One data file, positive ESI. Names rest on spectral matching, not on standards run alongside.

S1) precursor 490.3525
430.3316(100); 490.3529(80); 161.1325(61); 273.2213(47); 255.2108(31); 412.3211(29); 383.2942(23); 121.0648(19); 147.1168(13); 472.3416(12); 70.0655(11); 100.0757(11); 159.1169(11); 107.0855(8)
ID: Ion formula C29H48NO5+; adduct and structure open. Class: Steroids and steroid derivatives. Eluted at 3.8 min.
Assigned peaks: 490.3529 = C29H48NO5+ precursor | 472.3416 = C29H46NO4+ | 430.3316 = C27H44NO3+ | 412.3211 = C27H42NO2+ | 383.2942 = C26H39O2+ | 273.2213 = C19H29O+ | 255.2108 = C19H27+ | 161.1325 = C12H17+ | 159.1169 = C12H15+ | 147.1168 = C11H15+ | 121.0648 = C8H9O+ | 107.0855 = C8H11+ | 100.0757 = C5H10NO+ | 70.0655 = C4H8N+

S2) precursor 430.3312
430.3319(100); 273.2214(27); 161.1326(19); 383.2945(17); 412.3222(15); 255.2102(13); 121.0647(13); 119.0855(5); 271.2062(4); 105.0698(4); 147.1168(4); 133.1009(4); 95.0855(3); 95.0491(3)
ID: Tentative composition C27H44NO3+. Eluted at 3.8 min.
Assigned peaks: 430.3319 = C27H44NO3+ precursor | 412.3222 = C27H42NO2+ | 383.2945 = C26H39O2+ | 273.2214 = C19H29O+ | 271.2062 = C19H27O+ | 255.2102 = C19H27+ | 161.1326 = C12H17+ | 147.1168 = C11H15+ | 133.1009 = C10H13+ | 121.0647 = C8H9O+ | 119.0855 = C9H11+ | 105.0698 = C8H9+ | 95.0855 = C7H11+ | 95.0491 = C6H7O+

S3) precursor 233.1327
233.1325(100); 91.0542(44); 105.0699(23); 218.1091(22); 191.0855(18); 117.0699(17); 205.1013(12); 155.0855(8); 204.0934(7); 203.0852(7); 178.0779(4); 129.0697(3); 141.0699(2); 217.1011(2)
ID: Ion formula C18H17+; adduct and structure open. Eluted at 3.8 min.
Assigned peaks: 233.1325 = C18H17+ precursor | 218.1091 = C17H14+• | 217.1011 = C17H13+ | 205.1013 = C16H13+ | 204.0934 = C16H12+• | 203.0852 = C16H11+ | 191.0855 = C15H11+ | 155.0855 = C12H11+ | 141.0699 = C11H9+ | 129.0697 = C10H9+ | 117.0699 = C9H9+ | 105.0699 = C8H9+ | 91.0542 = C7H7+

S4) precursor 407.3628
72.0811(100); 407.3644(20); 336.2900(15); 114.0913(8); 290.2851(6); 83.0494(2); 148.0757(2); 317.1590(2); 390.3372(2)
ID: Ion formula C25H47N2O2+; adduct and structure open. Eluted at 3.9 min.
Assigned peaks: 407.3644 = C25H47N2O2+ precursor | 336.2900 = C21H38NO2+ | 290.2851 = C20H36N+ | 114.0913 = C6H12NO+ | 72.0811 = C4H10N+

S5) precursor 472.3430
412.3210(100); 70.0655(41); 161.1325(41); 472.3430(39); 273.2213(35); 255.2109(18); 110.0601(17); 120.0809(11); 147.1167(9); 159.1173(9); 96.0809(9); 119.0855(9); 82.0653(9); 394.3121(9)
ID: Ion formula C29H46NO4+; adduct and structure open. Class: Steroids and steroid derivatives. Eluted at 3.9 min.
Assigned peaks: 472.3430 = C29H46NO4+ precursor | 412.3210 = C27H42NO2+ | 273.2213 = C19H29O+ | 255.2109 = C19H27+ | 161.1325 = C12H17+ | 159.1173 = C12H15+ | 147.1167 = C11H15+ | 120.0809 = C8H10N+ | 119.0855 = C9H11+ | 110.0601 = C6H8NO+ | 96.0809 = C6H10N+ | 82.0653 = C5H8N+ | 70.0655 = C4H8N+

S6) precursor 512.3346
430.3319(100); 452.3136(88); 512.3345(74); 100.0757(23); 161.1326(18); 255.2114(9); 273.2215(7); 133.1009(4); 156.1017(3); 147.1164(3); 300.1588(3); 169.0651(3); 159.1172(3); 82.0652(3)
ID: Likely formula C29H47NO5 ([M+Na]+, ion C29H47NNaO5+). Class: Steroids and steroid derivatives. Eluted at 3.9 min.
Assigned peaks: 512.3345 = C29H47NNaO5+ precursor | 452.3136 = C27H43NNaO3+ | 430.3319 = C27H44NO3+ | 273.2215 = C19H29O+ | 255.2114 = C19H27+ | 161.1326 = C12H17+ | 100.0757 = C5H10NO+
Chance of each structure for C29H47NO5 [M+Na]+: CC(=O)OC1CC(CO)CNC12OC1CC3C4CCC5CC(O)CCC5(C)C4CCC3(C)C1C2C (in silico) 0.15 | CC(=O)OC1CCC2(C)C(CCC3C2CCC2(C)C3CC3OC4(NCC(CO)CC4O)C(C)C32)C1 (in silico) 0.06 | something else 0.79

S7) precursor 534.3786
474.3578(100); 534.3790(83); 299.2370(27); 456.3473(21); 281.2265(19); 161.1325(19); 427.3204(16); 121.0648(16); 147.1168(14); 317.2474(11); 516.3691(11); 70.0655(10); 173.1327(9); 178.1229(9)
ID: The ion is best explained as C31H52NO6+. Eluted at 3.9 min.
Assigned peaks: 534.3790 = C31H52NO6+ precursor | 516.3691 = C31H50NO5+ | 474.3578 = C29H48NO4+ | 456.3473 = C29H46NO3+ | 427.3204 = C28H43O3+ | 317.2474 = C21H33O2+ | 299.2370 = C21H31O+ | 281.2265 = C21H29+ | 178.1229 = C11H16NO+ | 173.1327 = C13H17+ | 161.1325 = C12H17+ | 147.1168 = C11H15+ | 121.0648 = C8H9O+ | 70.0655 = C4H8N+

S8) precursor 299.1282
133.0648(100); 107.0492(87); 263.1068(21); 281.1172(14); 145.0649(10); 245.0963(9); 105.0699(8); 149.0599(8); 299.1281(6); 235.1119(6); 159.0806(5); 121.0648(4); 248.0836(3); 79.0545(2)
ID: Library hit: Enterolactone; C18H18O4; [M+H]+; O=C1OCC(Cc2cccc(O)c2)C1Cc1cccc(O)c1. Belongs to Lignans, neolignans and related compounds / Furanoid lignans. Eluted at 3.9 min.
Assigned peaks: 299.1281 = C18H19O4+ precursor | 281.1172 = C18H17O3+ | 263.1068 = C18H15O2+ | 245.0963 = C18H13O+ | 235.1119 = C17H15O+ | 159.0806 = C11H11O+ | 149.0599 = C9H9O2+ | 145.0649 = C10H9O+ | 133.0648 = C9H9O+ | 121.0648 = C8H9O+ | 107.0492 = C7H7O+ from *Cc1cccc(O)c1 | 105.0699 = C8H9+ | 79.0545 = C6H7+

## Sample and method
The study covers: Homo sapiens, Solanum lycopersicum
Mass spectrometer: Q Exactive
Preparation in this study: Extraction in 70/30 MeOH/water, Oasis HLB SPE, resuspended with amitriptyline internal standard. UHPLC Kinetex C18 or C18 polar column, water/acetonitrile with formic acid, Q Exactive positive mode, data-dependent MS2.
This injection: group: mixture percent fecal 1_fecal 2_tomato_serum: 50_50_0_0; extract: 70/30 methanol/water, SPE; material: mixture of extracts; method: C18-polar chromatography, positive mode, Q Exactive
Title: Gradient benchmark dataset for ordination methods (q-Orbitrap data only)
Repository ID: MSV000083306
